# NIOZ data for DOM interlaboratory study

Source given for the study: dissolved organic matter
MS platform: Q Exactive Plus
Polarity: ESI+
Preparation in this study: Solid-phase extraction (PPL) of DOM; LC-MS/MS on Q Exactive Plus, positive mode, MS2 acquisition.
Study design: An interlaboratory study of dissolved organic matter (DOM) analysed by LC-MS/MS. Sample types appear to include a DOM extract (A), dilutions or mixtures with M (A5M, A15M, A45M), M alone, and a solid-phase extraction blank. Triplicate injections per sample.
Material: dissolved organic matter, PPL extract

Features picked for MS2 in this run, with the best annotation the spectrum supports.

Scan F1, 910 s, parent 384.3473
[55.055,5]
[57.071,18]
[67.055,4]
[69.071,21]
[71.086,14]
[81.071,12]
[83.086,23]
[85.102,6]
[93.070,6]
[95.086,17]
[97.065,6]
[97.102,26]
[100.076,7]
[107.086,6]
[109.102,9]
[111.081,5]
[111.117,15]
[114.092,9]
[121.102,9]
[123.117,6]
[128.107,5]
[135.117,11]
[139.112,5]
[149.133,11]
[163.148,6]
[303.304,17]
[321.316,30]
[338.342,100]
C23H46NO3+; most likely C23H45NO3 as [M+H]+. No structure assigned.
Assigned peaks: 55.055 C4H7+; 57.071 C4H9+; 67.055 C5H7+; 69.071 C5H9+; 71.086 C5H11+; 81.071 C6H9+; 83.086 C6H11+; 85.102 C6H13+; 93.070 C7H9+; 95.086 C7H11+; 97.065 C6H9O+; 97.102 C7H13+; 100.076 C5H10NO+; 107.086 C8H11+; 109.102 C8H13+; 111.081 C7H11O+; 111.117 C8H15+; 114.092 C6H12NO+; 121.102 C9H13+; 123.117 C9H15+; 128.107 C7H14NO+; 135.117 C10H15+; 139.112 C9H15O+; 149.133 C11H17+; 163.148 C12H19+; 321.316 C22H41O+ loss of CH5NO2; 338.342 C22H44NO+ loss of CH2O2
Chance of each structure for C23H45NO3 [M+H]+: 23-amino-23-oxotricosanoic acid, NC(=O)CCCCCCCCCCCCCCCCCCCCCC(=O)O: 0.14; other: 0.86

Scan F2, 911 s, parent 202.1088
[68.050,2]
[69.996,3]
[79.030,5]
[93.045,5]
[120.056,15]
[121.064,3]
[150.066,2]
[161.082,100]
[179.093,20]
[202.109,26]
The ion is C10H12N5+.
Assigned peaks: 79.030 C4H3N2+; 93.045 C5H5N2+; 120.056 C6H6N3+ loss of C4H6N2; 161.082 C8H9N4+ loss of C2H3N; 202.109 C10H12N5+ precursor

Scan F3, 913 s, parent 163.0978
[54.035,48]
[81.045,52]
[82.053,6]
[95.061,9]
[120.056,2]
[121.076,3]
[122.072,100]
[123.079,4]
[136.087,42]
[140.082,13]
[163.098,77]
The ion is C8H11N4+.
Assigned peaks: 54.035 C3H4N+; 81.045 C4H5N2+ loss of C4H6N2; 95.061 C5H7N2+ loss of C3H4N2; 122.072 C6H8N3+ loss of C2H3N; 136.087 C7H10N3+ loss of HCN; 163.098 C8H11N4+ precursor

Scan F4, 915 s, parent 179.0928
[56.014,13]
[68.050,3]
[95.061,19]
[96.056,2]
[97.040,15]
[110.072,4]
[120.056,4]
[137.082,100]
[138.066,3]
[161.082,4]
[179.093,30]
The ion is C8H11N4O+.
Assigned peaks: 56.014 C2H2NO+; 95.061 C5H7N2+ loss of C3H4N2O; 97.040 C4H5N2O+ loss of C4H6N2; 137.082 C6H9N4+ loss of C2H2O; 161.082 C8H9N4+ loss of H2O; 179.093 C8H11N4O+ precursor

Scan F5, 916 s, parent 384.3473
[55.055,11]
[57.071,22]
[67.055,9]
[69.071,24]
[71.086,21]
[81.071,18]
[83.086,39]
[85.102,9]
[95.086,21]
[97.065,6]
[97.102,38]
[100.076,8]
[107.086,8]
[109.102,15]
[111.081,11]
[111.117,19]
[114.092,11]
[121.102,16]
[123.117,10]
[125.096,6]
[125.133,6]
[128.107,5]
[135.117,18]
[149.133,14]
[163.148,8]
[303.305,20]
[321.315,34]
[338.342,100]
C23H46NO3+; most likely C23H45NO3 as [M+H]+. No structure assigned.
Assigned peaks: 55.055 C4H7+; 57.071 C4H9+; 67.055 C5H7+; 69.071 C5H9+; 71.086 C5H11+; 81.071 C6H9+; 83.086 C6H11+; 85.102 C6H13+; 95.086 C7H11+; 97.065 C6H9O+; 97.102 C7H13+; 100.076 C5H10NO+; 107.086 C8H11+; 109.102 C8H13+; 111.081 C7H11O+; 111.117 C8H15+; 114.092 C6H12NO+; 121.102 C9H13+; 123.117 C9H15+; 125.096 C8H13O+; 125.133 C9H17+; 128.107 C7H14NO+; 135.117 C10H15+; 149.133 C11H17+; 163.148 C12H19+; 303.305 C22H39+ loss of CH7NO3; 321.315 C22H41O+ loss of CH5NO2; 338.342 C22H44NO+ loss of CH2O2
Chance of each structure for C23H45NO3 [M+H]+: 23-amino-23-oxotricosanoic acid, NC(=O)CCCCCCCCCCCCCCCCCCCCCC(=O)O: 0.14; other: 0.86

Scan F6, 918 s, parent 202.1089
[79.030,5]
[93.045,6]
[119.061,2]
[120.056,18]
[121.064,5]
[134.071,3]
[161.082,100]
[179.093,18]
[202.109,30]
The ion is C10H12N5+.
Assigned peaks: 79.030 C4H3N2+; 93.045 C5H5N2+; 120.056 C6H6N3+ loss of C4H6N2; 161.082 C8H9N4+ loss of C2H3N; 202.109 C10H12N5+ precursor

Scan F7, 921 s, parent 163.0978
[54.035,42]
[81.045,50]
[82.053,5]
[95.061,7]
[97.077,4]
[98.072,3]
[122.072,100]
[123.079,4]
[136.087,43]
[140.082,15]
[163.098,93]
The ion is C8H11N4+.
Assigned peaks: 54.035 C3H4N+; 81.045 C4H5N2+ loss of C4H6N2; 95.061 C5H7N2+ loss of C3H4N2; 122.072 C6H8N3+ loss of C2H3N; 136.087 C7H10N3+ loss of HCN; 163.098 C8H11N4+ precursor

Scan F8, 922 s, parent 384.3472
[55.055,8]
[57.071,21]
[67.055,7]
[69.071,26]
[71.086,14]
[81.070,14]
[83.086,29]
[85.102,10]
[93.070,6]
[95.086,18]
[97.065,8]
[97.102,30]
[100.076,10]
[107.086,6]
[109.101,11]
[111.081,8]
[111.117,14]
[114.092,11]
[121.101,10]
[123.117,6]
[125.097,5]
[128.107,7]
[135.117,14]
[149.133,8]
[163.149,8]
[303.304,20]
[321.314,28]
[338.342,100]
C23H46NO3+; most likely C23H45NO3 as [M+H]+. No structure assigned.
Assigned peaks: 55.055 C4H7+; 57.071 C4H9+; 67.055 C5H7+; 69.071 C5H9+; 71.086 C5H11+; 81.070 C6H9+; 83.086 C6H11+; 85.102 C6H13+; 93.070 C7H9+; 95.086 C7H11+; 97.065 C6H9O+; 97.102 C7H13+; 100.076 C5H10NO+; 107.086 C8H11+; 109.101 C8H13+; 111.081 C7H11O+; 111.117 C8H15+; 114.092 C6H12NO+; 121.101 C9H13+; 123.117 C9H15+; 125.097 C8H13O+; 128.107 C7H14NO+; 135.117 C10H15+; 149.133 C11H17+; 163.149 C12H19+; 338.342 C22H44NO+ loss of CH2O2
Chance of each structure for C23H45NO3 [M+H]+: 23-amino-23-oxotricosanoic acid, NC(=O)CCCCCCCCCCCCCCCCCCCCCC(=O)O: 0.14; other: 0.86

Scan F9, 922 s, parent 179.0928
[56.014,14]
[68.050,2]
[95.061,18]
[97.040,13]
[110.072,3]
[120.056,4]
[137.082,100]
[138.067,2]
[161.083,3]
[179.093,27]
The ion is C8H11N4O+.
Assigned peaks: 56.014 C2H2NO+; 95.061 C5H7N2+ loss of C3H4N2O; 97.040 C4H5N2O+ loss of C4H6N2; 137.082 C6H9N4+ loss of C2H2O; 179.093 C8H11N4O+ precursor

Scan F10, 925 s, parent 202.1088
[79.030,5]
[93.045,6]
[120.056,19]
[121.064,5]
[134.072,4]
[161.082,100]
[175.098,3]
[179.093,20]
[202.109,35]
The ion is C10H12N5+.
Assigned peaks: 79.030 C4H3N2+; 93.045 C5H5N2+; 120.056 C6H6N3+ loss of C4H6N2; 161.082 C8H9N4+ loss of C2H3N; 202.109 C10H12N5+ precursor

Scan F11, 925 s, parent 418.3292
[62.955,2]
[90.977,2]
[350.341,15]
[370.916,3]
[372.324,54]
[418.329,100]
The ion is C24H45NNaO3+.
Assigned peaks: 372.324 C23H43NNaO+ loss of CH2O2; 418.329 C24H45NNaO3+ precursor

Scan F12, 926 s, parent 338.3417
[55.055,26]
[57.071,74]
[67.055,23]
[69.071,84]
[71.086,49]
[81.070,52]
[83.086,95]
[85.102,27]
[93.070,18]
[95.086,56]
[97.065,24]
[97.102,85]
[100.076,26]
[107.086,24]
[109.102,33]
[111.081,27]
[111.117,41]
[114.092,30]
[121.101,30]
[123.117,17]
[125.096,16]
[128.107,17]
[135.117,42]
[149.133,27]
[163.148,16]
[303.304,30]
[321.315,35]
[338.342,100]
The ion is C22H44NO+. Likely class: Fatty Acyls.
Assigned peaks: 55.055 C4H7+; 57.071 C4H9+; 67.055 C5H7+; 69.071 C5H9+; 71.086 C5H11+; 81.070 C6H9+; 83.086 C6H11+; 85.102 C6H13+; 93.070 C7H9+; 95.086 C7H11+; 97.065 C6H9O+; 97.102 C7H13+; 100.076 C5H10NO+; 107.086 C8H11+; 109.102 C8H13+; 111.081 C7H11O+; 111.117 C8H15+; 114.092 C6H12NO+; 121.101 C9H13+; 123.117 C9H15+; 125.096 C8H13O+; 128.107 C7H14NO+; 135.117 C10H15+; 149.133 C11H17+; 163.148 C12H19+; 338.342 C22H44NO+ precursor

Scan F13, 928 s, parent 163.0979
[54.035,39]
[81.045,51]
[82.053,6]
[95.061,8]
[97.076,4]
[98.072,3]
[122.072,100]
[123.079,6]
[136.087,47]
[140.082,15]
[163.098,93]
The ion is C8H11N4+.
Assigned peaks: 54.035 C3H4N+; 81.045 C4H5N2+ loss of C4H6N2; 95.061 C5H7N2+ loss of C3H4N2; 97.076 C5H9N2+ loss of C3H2N2; 122.072 C6H8N3+ loss of C2H3N; 136.087 C7H10N3+ loss of HCN; 163.098 C8H11N4+ precursor

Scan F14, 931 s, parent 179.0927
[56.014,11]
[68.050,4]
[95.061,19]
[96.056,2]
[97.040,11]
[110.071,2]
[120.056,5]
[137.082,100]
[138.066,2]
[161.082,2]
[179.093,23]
The ion is C8H11N4O+.
Assigned peaks: 56.014 C2H2NO+; 95.061 C5H7N2+ loss of C3H4N2O; 97.040 C4H5N2O+ loss of C4H6N2; 120.056 C6H6N3+ loss of C2H5NO; 137.082 C6H9N4+ loss of C2H2O; 179.093 C8H11N4O+ precursor

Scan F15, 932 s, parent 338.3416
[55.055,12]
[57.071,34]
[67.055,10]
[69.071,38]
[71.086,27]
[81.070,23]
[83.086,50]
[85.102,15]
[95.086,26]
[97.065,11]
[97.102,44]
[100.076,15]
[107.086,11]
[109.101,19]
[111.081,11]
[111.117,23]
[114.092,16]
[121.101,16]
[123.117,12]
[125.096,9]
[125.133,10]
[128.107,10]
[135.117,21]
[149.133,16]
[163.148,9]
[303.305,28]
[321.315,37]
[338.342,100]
The ion is C22H44NO+. Likely class: Fatty Acyls.
Assigned peaks: 55.055 C4H7+; 57.071 C4H9+; 67.055 C5H7+; 69.071 C5H9+; 71.086 C5H11+; 81.070 C6H9+; 83.086 C6H11+; 85.102 C6H13+; 95.086 C7H11+; 97.065 C6H9O+; 97.102 C7H13+; 100.076 C5H10NO+; 107.086 C8H11+; 109.101 C8H13+; 111.081 C7H11O+; 111.117 C8H15+; 114.092 C6H12NO+; 121.101 C9H13+; 123.117 C9H15+; 125.096 C8H13O+; 125.133 C9H17+; 128.107 C7H14NO+; 135.117 C10H15+; 149.133 C11H17+; 163.148 C12H19+; 303.305 C22H39+ loss of H2O + NH3; 338.342 C22H44NO+ precursor

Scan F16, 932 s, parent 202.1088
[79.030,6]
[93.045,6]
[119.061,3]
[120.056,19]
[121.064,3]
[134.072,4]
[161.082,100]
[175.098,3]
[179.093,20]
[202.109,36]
The ion is C10H12N5+.
Assigned peaks: 79.030 C4H3N2+; 93.045 C5H5N2+; 120.056 C6H6N3+ loss of C4H6N2; 161.082 C8H9N4+ loss of C2H3N; 202.109 C10H12N5+ precursor

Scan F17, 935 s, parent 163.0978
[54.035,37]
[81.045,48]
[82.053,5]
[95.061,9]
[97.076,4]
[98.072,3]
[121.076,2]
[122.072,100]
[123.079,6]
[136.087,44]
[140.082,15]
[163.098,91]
The ion is C8H11N4+.
Assigned peaks: 54.035 C3H4N+; 81.045 C4H5N2+ loss of C4H6N2; 95.061 C5H7N2+ loss of C3H4N2; 97.076 C5H9N2+ loss of C3H2N2; 122.072 C6H8N3+ loss of C2H3N; 136.087 C7H10N3+ loss of HCN; 163.098 C8H11N4+ precursor

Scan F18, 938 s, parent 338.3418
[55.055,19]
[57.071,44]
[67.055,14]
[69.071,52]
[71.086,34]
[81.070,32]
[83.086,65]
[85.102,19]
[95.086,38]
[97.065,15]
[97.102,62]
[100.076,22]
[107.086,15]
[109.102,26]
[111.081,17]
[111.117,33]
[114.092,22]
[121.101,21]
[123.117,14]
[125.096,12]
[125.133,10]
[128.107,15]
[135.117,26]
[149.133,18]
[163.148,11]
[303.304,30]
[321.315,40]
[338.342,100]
The ion is C22H44NO+.
Assigned peaks: 55.055 C4H7+; 57.071 C4H9+; 67.055 C5H7+; 69.071 C5H9+; 71.086 C5H11+; 81.070 C6H9+; 83.086 C6H11+; 85.102 C6H13+; 95.086 C7H11+; 97.065 C6H9O+; 97.102 C7H13+; 100.076 C5H10NO+; 107.086 C8H11+; 109.102 C8H13+; 111.081 C7H11O+; 111.117 C8H15+; 114.092 C6H12NO+; 121.101 C9H13+; 123.117 C9H15+; 125.096 C8H13O+; 125.133 C9H17+; 128.107 C7H14NO+; 135.117 C10H15+; 149.133 C11H17+; 163.148 C12H19+; 321.315 C22H41O+ loss of NH3; 338.342 C22H44NO+ precursor

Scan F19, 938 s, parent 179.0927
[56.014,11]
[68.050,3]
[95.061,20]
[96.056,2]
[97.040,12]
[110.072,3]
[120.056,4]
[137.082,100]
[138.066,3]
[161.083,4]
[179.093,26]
The ion is C8H11N4O+.
Assigned peaks: 56.014 C2H2NO+; 95.061 C5H7N2+ loss of C3H4N2O; 97.040 C4H5N2O+ loss of C4H6N2; 120.056 C6H6N3+ loss of C2H5NO; 137.082 C6H9N4+ loss of C2H2O; 161.083 C8H9N4+ loss of H2O; 179.093 C8H11N4O+ precursor

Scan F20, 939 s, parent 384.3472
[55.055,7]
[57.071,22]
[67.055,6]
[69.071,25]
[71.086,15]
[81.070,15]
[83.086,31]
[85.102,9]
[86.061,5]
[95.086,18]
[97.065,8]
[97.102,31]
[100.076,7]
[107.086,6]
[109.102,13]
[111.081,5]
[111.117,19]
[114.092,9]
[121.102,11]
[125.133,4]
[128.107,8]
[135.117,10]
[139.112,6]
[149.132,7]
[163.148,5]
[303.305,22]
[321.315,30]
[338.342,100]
C23H46NO3+; most likely C23H45NO3 as [M+H]+. No structure assigned.
Assigned peaks: 55.055 C4H7+; 57.071 C4H9+; 67.055 C5H7+; 69.071 C5H9+; 71.086 C5H11+; 81.070 C6H9+; 83.086 C6H11+; 85.102 C6H13+; 86.061 C4H8NO+; 95.086 C7H11+; 97.065 C6H9O+; 97.102 C7H13+; 100.076 C5H10NO+; 107.086 C8H11+; 109.102 C8H13+; 111.081 C7H11O+; 111.117 C8H15+; 114.092 C6H12NO+; 121.102 C9H13+; 125.133 C9H17+; 128.107 C7H14NO+; 135.117 C10H15+; 139.112 C9H15O+; 149.132 C11H17+; 303.305 C22H39+ loss of CH7NO3; 321.315 C22H41O+ loss of CH5NO2; 338.342 C22H44NO+ loss of CH2O2
Chance of each structure for C23H45NO3 [M+H]+: 23-amino-23-oxotricosanoic acid, NC(=O)CCCCCCCCCCCCCCCCCCCCCC(=O)O: 0.14; other: 0.86
